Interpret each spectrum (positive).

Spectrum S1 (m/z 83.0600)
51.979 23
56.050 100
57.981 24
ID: C4H7N2+; most likely C4H6N2 as [M+H]+. No structure assigned. Class: Azoles. It comes off at 1.5 min.
Assigned peaks: 56.050 C3H6N+
Candidates for C4H6N2 [M+H]+, with the chance of each: Fomepizole, Cc1cn[nH]c1: 30%; 1-Methylimidazole, Cn1ccnc1: 6%; 4-methylimidazole, Cc1cnc[nH]1: 4%; something else: 60%

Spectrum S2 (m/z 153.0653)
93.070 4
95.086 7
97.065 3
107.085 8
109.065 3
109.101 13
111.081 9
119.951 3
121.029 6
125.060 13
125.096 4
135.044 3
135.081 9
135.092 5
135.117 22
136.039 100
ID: C7H9N2O2+; most likely C7H8N2O2 as [M+H]+. No structure assigned. It comes off at 27.7 min.
Assigned peaks: 136.039 C7H6NO2+
Candidates for C7H8N2O2 [M+H]+, with the chance of each: N1-Methyl-4-pyridone-3-carboxamide, Cn1ccc(=O)c(C(N)=O)c1: 12%; 2-aminooxybenzamide, NOc1ccccc1C(N)=O: 12%; 2-hydroxybenzohydrazide, NNC(=O)c1ccccc1O: 5%; 1,3-benzodioxole-2,2-diamine, NC1(N)Oc2ccccc2O1: 5%; something else: 66%

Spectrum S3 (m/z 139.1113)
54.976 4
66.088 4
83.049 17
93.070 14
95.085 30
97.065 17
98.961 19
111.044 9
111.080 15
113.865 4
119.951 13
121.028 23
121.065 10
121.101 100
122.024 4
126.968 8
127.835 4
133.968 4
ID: C9H15O+; most likely C9H14O as [M+H]+. No structure assigned. Class: Organooxygen compounds. It comes off at 30.3 min.
Assigned peaks: 121.101 C9H13+; 111.080 C7H11O+; 97.065 C6H9O+; 95.085 C7H11+; 93.070 C7H9+; 83.049 C5H7O+
Candidates for C9H14O [M+H]+, with the chance of each: Trans,cis-2,6-Nonadienal, CCC=CCCC=CC=O: 8%; Isophorone, CC1=CC(=O)CC(C)(C)C1: 4%; something else: 88%

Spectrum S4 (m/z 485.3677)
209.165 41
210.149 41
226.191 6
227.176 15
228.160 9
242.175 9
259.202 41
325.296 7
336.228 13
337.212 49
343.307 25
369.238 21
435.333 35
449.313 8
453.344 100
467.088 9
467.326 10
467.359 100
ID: C25H49N4O5+; most likely C25H48N4O5 as [M+H]+. No structure assigned. It comes off at 43.8 min.
Assigned peaks: 467.359 C25H47N4O4+; 453.344 C24H45N4O4+; 435.333 C24H43N4O3+; 369.238 C19H33N2O5+; 343.307 C18H39N4O2+; 336.228 C20H32O4+•; 325.296 C18H37N4O+; 259.202 C13H27N2O3+; 242.175 C13H24NO3+; 228.160 C12H22NO3+; 227.176 C12H23N2O2+; 226.191 C12H24N3O+; 210.149 C12H20NO2+; 209.165 C12H21N2O+

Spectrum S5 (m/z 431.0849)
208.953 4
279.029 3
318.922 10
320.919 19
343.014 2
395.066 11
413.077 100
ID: Unassigned. It comes off at 33.6 min.

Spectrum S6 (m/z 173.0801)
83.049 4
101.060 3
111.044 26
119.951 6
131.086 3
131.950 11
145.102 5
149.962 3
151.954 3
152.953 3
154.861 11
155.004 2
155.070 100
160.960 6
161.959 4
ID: C8H13O4+; most likely C8H12O4 as [M+H]+. No structure assigned. It comes off at 13.4 min.
Assigned peaks: 155.070 C8H11O3+; 111.044 C6H7O2+

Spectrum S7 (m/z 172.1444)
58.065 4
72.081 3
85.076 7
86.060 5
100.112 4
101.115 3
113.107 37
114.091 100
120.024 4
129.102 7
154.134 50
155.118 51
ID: C8H18N3O+; most likely C8H17N3O as [M+H]+. No structure assigned. Class: Carboxylic acids and derivatives. It comes off at 45.7 min.
Assigned peaks: 155.118 C8H15N2O+; 154.134 C8H16N3+; 129.102 C6H13N2O+; 114.091 C6H12NO+; 113.107 C6H13N2+; 86.060 C4H8NO+; 85.076 C4H9N2+

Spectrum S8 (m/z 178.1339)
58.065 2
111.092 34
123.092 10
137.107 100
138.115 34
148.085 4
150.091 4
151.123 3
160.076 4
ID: Composition C10H16N3+; not identified further. It comes off at 45.8 min.
Assigned peaks: 137.107 C8H13N2+; 123.092 C7H11N2+; 111.092 C6H11N2+

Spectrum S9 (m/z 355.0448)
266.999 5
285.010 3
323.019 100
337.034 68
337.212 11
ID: Formula only (level 4): ion C18H11O8+; adduct uncertain. It comes off at 50.8 min.

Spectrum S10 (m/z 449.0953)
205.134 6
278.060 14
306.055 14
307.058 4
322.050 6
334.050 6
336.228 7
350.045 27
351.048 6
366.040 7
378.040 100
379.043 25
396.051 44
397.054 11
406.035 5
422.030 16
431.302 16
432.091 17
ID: Best formula C14H15F3N8O4S as [M+H]+; not identified further. It comes off at 37.9 min.
Assigned peaks: 432.091 C14H15F3N8O3S+•; 396.051 C14H9F3N7O2S+; 378.040 C14H7F3N7OS+; 366.040 C13H7F3N7OS+

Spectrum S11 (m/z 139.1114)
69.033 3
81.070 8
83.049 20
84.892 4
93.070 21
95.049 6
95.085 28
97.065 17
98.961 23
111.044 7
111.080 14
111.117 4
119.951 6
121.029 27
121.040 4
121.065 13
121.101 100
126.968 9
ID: C9H15O+; most likely C9H14O as [M+H]+. No structure assigned. Class: Organooxygen compounds. It comes off at 31.4 min.
Assigned peaks: 121.101 C9H13+; 111.080 C7H11O+; 97.065 C6H9O+; 95.085 C7H11+; 95.049 C6H7O+; 93.070 C7H9+; 83.049 C5H7O+; 81.070 C6H9+
Candidates for C9H14O [M+H]+, with the chance of each: Trans,cis-2,6-Nonadienal, CCC=CCCC=CC=O: 8%; Isophorone, CC1=CC(=O)CC(C)(C)C1: 4%; something else: 88%

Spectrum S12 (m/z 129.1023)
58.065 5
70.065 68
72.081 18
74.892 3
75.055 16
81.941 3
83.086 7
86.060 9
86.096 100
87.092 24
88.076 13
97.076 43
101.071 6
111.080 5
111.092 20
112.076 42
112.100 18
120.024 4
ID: Composition C6H13N2O+; not identified further. It comes off at 44.6 min.
Assigned peaks: 112.076 C6H10NO+; 111.092 C6H11N2+; 101.071 C4H9N2O+; 97.076 C5H9N2+; 88.076 C4H10NO+; 87.092 C4H11N2+; 86.096 C5H12N+; 86.060 C4H8NO+; 75.055 C2H7N2O+; 72.081 C4H10N+; 70.065 C4H8N+; 58.065 C3H8N+

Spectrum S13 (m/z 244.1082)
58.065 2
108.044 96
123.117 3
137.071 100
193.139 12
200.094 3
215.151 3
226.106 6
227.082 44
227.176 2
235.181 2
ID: C13H14N3O2+; most likely C13H13N3O2 as [M+H]+. No structure assigned. It comes off at 46.7 min.
Assigned peaks: 227.082 C13H11N2O2+; 137.071 C7H9N2O+; 108.044 C6H6NO+
Candidates for C13H13N3O2 [M+H]+, with the chance of each: 2-amino-5-(4-aminophenoxy)benzamide, NC(=O)c1cc(Oc2ccc(N)cc2)ccc1N: 14%; something else: 86%

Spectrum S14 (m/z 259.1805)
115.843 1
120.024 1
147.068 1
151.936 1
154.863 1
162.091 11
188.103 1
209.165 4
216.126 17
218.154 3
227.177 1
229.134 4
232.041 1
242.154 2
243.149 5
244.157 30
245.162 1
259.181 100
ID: C16H23N2O+; most likely C16H22N2O as [M+H]+. No structure assigned. It comes off at 58.4 min.
Assigned peaks: 259.181 C16H23N2O+ precursor; 244.157 C15H20N2O+•; 243.149 C15H19N2O+; 242.154 C16H20NO+; 229.134 C14H17N2O+; 218.154 C14H20NO+; 216.126 C13H16N2O+•; 209.165 C12H21N2O+; 162.091 C10H12NO+

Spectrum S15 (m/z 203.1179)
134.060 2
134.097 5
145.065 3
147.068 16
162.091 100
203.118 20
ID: Composition C12H15N2O+; not identified further. It comes off at 47.4 min.
Assigned peaks: 203.118 C12H15N2O+ precursor; 162.091 C10H12NO+; 147.068 C9H9NO+•; 134.097 C9H12N+

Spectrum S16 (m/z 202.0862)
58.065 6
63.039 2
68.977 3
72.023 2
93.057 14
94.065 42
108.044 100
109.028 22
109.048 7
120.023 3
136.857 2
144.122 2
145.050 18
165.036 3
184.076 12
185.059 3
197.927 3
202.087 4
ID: C12H12NO2+; most likely C12H11NO2 as [M+H]+. No structure assigned. Class: Benzene and substituted derivatives. It comes off at 48.5 min.
Assigned peaks: 202.087 C12H12NO2+ precursor; 184.076 C12H10NO+; 109.028 C6H5O2+; 108.044 C6H6NO+; 94.065 C6H8N+; 93.057 C6H7N+•
Candidates for C12H11NO2 [M+H]+, with the chance of each: 4-(4-aminophenoxy)phenol, Nc1ccc(Oc2ccc(O)cc2)cc1 (in silico): 11%; something else: 89%

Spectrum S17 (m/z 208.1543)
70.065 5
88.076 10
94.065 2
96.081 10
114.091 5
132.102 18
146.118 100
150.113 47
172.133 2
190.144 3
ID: Composition C9H22NO4+; not identified further. It comes off at 44.6 min.
Assigned peaks: 150.113 C6H16NO3+; 146.118 C7H16NO2+; 132.102 C6H14NO2+; 114.091 C6H12NO+; 96.081 C6H10N+; 88.076 C4H10NO+; 70.065 C4H8N+

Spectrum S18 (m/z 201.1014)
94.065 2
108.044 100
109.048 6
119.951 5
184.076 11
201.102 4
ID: C12H13N2O+; most likely C12H12N2O as [M+H]+. No structure assigned. Class: Benzene and substituted derivatives. It comes off at 1.6 min.
Assigned peaks: 201.102 C12H13N2O+ precursor; 184.076 C12H10NO+; 108.044 C6H6NO+
Candidates for C12H12N2O [M+H]+, with the chance of each: 4,4`-Oxydianiline, Nc1ccc(Oc2ccc(N)cc2)cc1: 12%; something else: 88%

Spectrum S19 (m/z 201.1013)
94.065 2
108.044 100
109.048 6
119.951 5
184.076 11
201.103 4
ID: C12H13N2O+; most likely C12H12N2O as [M+H]+. No structure assigned. Class: Benzene and substituted derivatives. It comes off at 2.6 min.
Assigned peaks: 201.103 C12H13N2O+ precursor; 184.076 C12H10NO+; 108.044 C6H6NO+
Candidates for C12H12N2O [M+H]+, with the chance of each: 4,4`-Oxydianiline, Nc1ccc(Oc2ccc(N)cc2)cc1: 12%; something else: 88%

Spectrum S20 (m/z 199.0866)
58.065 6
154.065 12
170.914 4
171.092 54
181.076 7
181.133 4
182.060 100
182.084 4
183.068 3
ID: C12H11N2O+; most likely C12H10N2O as [M+H]+. No structure assigned. It comes off at 45.2 min.
Assigned peaks: 182.060 C12H8NO+; 181.076 C12H9N2+; 171.092 C11H11N2+; 154.065 C11H8N+

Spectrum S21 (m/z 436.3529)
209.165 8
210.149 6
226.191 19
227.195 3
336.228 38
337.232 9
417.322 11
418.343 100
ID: Best formula C25H45N3O3 as [M+H]+; not identified further. It comes off at 53.0 min.
Assigned peaks: 418.343 C25H44N3O2+; 336.228 C18H30N3O3+; 226.191 C12H24N3O+; 210.149 C12H20NO2+; 209.165 C12H21N2O+

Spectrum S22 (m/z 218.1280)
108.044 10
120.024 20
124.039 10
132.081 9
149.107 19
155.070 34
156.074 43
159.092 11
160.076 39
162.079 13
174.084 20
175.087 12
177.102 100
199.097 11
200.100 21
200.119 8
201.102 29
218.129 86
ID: Composition C12H16N3O+; not identified further. It comes off at 44.4 min.
Assigned peaks: 218.129 C12H16N3O+ precursor; 201.102 C12H13N2O+; 200.119 C12H14N3+; 177.102 C10H13N2O+; 175.087 C10H11N2O+; 162.079 C9H10N2O+•; 160.076 C10H10NO+; 159.092 C10H11N2+; 149.107 C9H13N2+; 132.081 C9H10N+; 108.044 C6H6NO+

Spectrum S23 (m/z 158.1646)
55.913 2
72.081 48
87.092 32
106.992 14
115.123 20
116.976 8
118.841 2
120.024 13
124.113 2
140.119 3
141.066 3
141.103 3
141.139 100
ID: C8H20N3+; most likely C8H19N3 as [M+H]+. No structure assigned. It comes off at 44.3 min.
Assigned peaks: 141.139 C8H17N2+; 115.123 C6H15N2+; 87.092 C4H11N2+; 72.081 C4H10N+
Candidates for C8H19N3 [M+H]+, with the chance of each: 1,4,7-Triazacycloundecane, C1CCNCCNCCNC1: 9%; N=CCCCNCCCCN (in silico): 5%; something else: 86%

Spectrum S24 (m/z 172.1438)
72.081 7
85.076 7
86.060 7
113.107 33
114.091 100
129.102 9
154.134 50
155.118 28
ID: C8H18N3O+; most likely C8H17N3O as [M+H]+. No structure assigned. Class: Carboxylic acids and derivatives. It comes off at 44.4 min.
Assigned peaks: 155.118 C8H15N2O+; 154.134 C8H16N3+; 129.102 C6H13N2O+; 114.091 C6H12NO+; 113.107 C6H13N2+; 86.060 C4H8NO+; 85.076 C4H9N2+; 72.081 C4H10N+

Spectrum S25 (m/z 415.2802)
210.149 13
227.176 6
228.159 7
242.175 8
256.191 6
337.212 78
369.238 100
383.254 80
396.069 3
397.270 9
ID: C21H39N2O6+; most likely C21H38N2O6 as [M+H]+. No structure assigned. It comes off at 58.6 min.
Assigned peaks: 397.270 C21H37N2O5+; 383.254 C20H35N2O5+; 369.238 C19H33N2O5+; 337.212 C18H29N2O4+; 256.191 C14H26NO3+; 242.175 C13H24NO3+; 228.159 C12H22NO3+; 227.176 C12H23N2O2+; 210.149 C12H20NO2+

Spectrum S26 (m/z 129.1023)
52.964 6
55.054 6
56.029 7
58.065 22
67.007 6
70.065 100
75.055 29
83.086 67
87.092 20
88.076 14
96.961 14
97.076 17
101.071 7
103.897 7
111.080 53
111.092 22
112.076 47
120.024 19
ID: C6H13N2O+; most likely C6H12N2O as [M+H]+. No structure assigned. It comes off at 45.7 min.
Assigned peaks: 112.076 C6H10NO+; 111.092 C6H11N2+; 101.071 C4H9N2O+; 97.076 C5H9N2+; 88.076 C4H10NO+; 87.092 C4H11N2+; 75.055 C2H7N2O+; 70.065 C4H8N+; 58.065 C3H8N+; 55.054 C4H7+
Candidates for C6H12N2O [M+H]+, with the chance of each: N-[(E)-butylideneamino]acetamide, CCCC=NNC(C)=O: 6%; N-butanimidoylacetamide, CCCC(=N)NC(C)=O: 5%; something else: 89%

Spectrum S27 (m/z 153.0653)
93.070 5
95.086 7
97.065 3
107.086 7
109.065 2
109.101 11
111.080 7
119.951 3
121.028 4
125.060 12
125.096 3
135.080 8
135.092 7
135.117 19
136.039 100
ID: C7H9N2O2+; most likely C7H8N2O2 as [M+H]+. No structure assigned. It comes off at 28.7 min.
Assigned peaks: 136.039 C7H6NO2+
Candidates for C7H8N2O2 [M+H]+, with the chance of each: N1-Methyl-4-pyridone-3-carboxamide, Cn1ccc(=O)c(C(N)=O)c1: 12%; 2-aminooxybenzamide, NOc1ccccc1C(N)=O: 12%; 2-hydroxybenzohydrazide, NNC(=O)c1ccccc1O: 5%; 1,3-benzodioxole-2,2-diamine, NC1(N)Oc2ccccc2O1: 5%; something else: 66%

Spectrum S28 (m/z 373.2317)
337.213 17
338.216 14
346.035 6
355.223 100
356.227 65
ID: C18H33N2O6+; most likely C18H32N2O6 as [M+H]+. No structure assigned. It comes off at 43.1 min.
Assigned peaks: 355.223 C18H31N2O5+; 337.213 C18H29N2O4+
Candidates for C18H32N2O6 [M+H]+, with the chance of each: O=C(O)CCCCC(=O)NCCCCCCNC(=O)CCCCC(=O)O: 23%; O=C(O)CCCCCNC(=O)CCCCCNC(=O)CCCCC(=O)O (in silico): 13%; something else: 64%

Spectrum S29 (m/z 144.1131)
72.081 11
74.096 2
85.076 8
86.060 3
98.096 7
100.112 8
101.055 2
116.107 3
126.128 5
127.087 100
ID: C6H14N3O+; most likely C6H13N3O as [M+H]+. No structure assigned. It comes off at 44.8 min.
Assigned peaks: 127.087 C6H11N2O+; 85.076 C4H9N2+; 72.081 C4H10N+

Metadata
Source given for the study: environmental samples
MS platform: LTQ Orbitrap Velos Pro
Study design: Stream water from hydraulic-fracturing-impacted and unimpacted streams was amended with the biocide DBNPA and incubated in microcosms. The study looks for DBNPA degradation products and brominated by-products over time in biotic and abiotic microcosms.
Setting: Laurel stream
Microcosm type: biotic
Material: stream water
Time: day 21
Health: hydraulic fracturing impacted
Treatment: DBNPA biocide
Data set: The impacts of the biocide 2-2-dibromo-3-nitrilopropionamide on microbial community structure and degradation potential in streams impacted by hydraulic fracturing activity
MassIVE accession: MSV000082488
